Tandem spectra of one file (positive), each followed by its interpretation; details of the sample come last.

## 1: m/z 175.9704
96.0449	1	C5H6NO+
97.0527	14
130.0654	2
148.0754	1
157.9600	21	C5H5BrN+
158.0599	1
175.9705	100	C5H7BrNO+ precursor
What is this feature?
Likely formula C5H6BrNO ([M+H]+, ion C5H7BrNO+). Confidence 0.94. tR 1.6 min.

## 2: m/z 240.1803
87.0445	10	C4H7O2+
89.0602	57	C4H9O2+
133.0860	38
151.0966	4	C6H15O4+
177.1128	6	C8H17O4+
181.0976	5
195.1232	100	C8H19O5+
223.1076	6
Annotation?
Likely formula C10H22O5 ([M+NH4]+, ion C10H26NO5+). Likely class: Organooxygen compounds. Confidence 0.91. tR 1.7 min.
Chance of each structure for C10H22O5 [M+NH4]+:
3,6,9,12-Tetraoxatetradecan-1-ol, CCOCCOCCOCCOCCO 43%
none of these 57%

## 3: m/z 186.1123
100.0761	3	C5H10NO+
110.0603	4	C6H8NO+
126.0915	20	C7H12NO+
128.0707	53	C6H10NO2+
168.1018	20	C9H14NO2+
186.1124	100	C9H16NO3+ precursor
Which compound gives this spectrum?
Ion formula C9H16NO3+; adduct and structure open. Confidence 1.00. tR 1.5 min.

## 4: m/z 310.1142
81.0341	16	C5H5O+
166.0722	27
168.0880	22
178.0723	58	C7H8N5O+
206.1038	33	C9H12N5O+
221.1036	12	C10H13N4O2+
234.0984	23	C10H12N5O2+
266.1247	100	C11H16N5O3+
292.1163	14
310.1153	23	C12H16N5O5+ precursor
What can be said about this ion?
Likely formula C12H15N5O5 ([M+H]+, ion C12H16N5O5+). Confidence 0.83. tR 1.7 min.

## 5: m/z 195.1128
84.9602	3
107.0858	3	C8H11+
135.0804	3
136.0758	3	C8H10NO+
148.1119	4
149.0963	4
153.1023	4	C8H13N2O+
165.0658	4	C8H9N2O2+
177.1024	31	C10H13N2O+
195.1127	100	C10H15N2O2+ precursor
What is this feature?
Ion formula C10H15N2O2+; adduct and structure open. Confidence 0.98. tR 1.2 min.

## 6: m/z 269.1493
80.9481	2
95.0861	2	C7H11+
123.0803	2	C8H11O+
139.0864	2	C7H11N2O+
185.0921	16	C8H13N2O3+
205.1342	2	C12H17N2O+
223.1444	2	C12H19N2O2+
251.1396	12	C13H19N2O3+
252.1326	2
269.1494	100	C13H21N2O4+ precursor
Annotation?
Ion formula C13H21N2O4+; adduct and structure open. Confidence 0.97. tR 1.9 min.

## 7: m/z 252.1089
136.0618	100	C5H6N5+
192.0880	8	C8H10N5O+
207.1131	7
220.0828	80	C9H10N5O2+
252.1089	63	C10H14N5O3+ precursor
What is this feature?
Likely formula C10H13N5O3 ([M+H]+, ion C10H14N5O3+). Confidence 0.77. tR 1.2 min.
Chance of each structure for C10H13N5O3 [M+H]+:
Deoxyadenosine, Nc1ncnc2c1ncn2C1CC(O)C(CO)O1 20%
cordycepin, Nc1ncnc2c1ncn2C1OC(CO)CC1O 11%
5'-deoxyadenosine, CC1OC(n2cnc3c(N)ncnc32)C(O)C1O 5%
Oxetanocin A, Nc1ncnc2c1ncn2C1OC(CO)C1CO 5%
none of these 59%

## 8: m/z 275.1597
139.0866	100	C7H11N2O+
140.0705	6	C7H10NO2+
154.0863	23	C8H12NO2+
163.0866	27	C9H11N2O+
181.0971	39	C9H13N2O2+
183.1132	7	C9H15N2O2+
201.1236	6	C9H17N2O3+
215.1394	13	C10H19N2O3+
233.1495	19	C10H21N2O4+
What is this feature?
Ion formula C12H23N2O5+; adduct and structure open. Confidence 0.95. tR 1.9 min.

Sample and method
Source given for the study: environmental samples
Acquired on: Q Exactive
Preparation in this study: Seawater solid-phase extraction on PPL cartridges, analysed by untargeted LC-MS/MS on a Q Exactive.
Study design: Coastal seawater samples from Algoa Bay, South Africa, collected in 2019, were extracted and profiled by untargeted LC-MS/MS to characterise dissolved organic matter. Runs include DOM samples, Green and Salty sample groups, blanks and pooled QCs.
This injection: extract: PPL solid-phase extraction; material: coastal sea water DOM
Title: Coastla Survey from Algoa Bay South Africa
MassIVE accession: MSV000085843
